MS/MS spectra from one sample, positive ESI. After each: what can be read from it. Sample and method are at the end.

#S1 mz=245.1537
peaks = {121.0649: (9.0, "C8H9O+"), 137.0961: (7.0, "C9H13O+"), 147.0805: (34.9, "C10H11O+ loss of C6H10O"), 157.1013: (5.2, "C12H13+ loss of C4H8O2"), 161.0962: (6.0, "C11H13O+ loss of C5H8O"), 185.0961: (12.6, "C13H13O+ loss of C3H8O"), 187.1118: (8.9, "C13H15O+ loss of C3H6O"), 189.0911: (59.6, "C12H13O2+ loss of C4H8"), 227.1432: (12.7, "C16H19O+ loss of H2O"), 245.1538: (100.0, "C16H21O2+ (precursor)")}
Result: The ion is C16H21O2+. It comes off at 508 s.

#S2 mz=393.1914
peaks = {99.0442: (100.0, "C5H7O2+"), 107.0857: (60.9, "C8H11+"), 133.1013: (52.9, "C10H13+"), 255.1379: (69.8, "C17H19O2+"), 269.1537: (55.6, "C18H21O2+"), 315.1593: (80.9, "C19H23O4+ loss of C2H6O3"), 343.1541: (56.2, "C20H23O5+ loss of CH6O2"), 361.1649: (52.3, "C20H25O6+ loss of CH4O"), 375.1811: (55.9, "C21H27O6+ loss of H2O"), 393.1903: (84.2, "C21H29O7+ (precursor)")}
Result: The ion is C21H29O7+. It comes off at 495 s.

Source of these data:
Source given for the study: environmental samples
Instrument: Q Exactive
Study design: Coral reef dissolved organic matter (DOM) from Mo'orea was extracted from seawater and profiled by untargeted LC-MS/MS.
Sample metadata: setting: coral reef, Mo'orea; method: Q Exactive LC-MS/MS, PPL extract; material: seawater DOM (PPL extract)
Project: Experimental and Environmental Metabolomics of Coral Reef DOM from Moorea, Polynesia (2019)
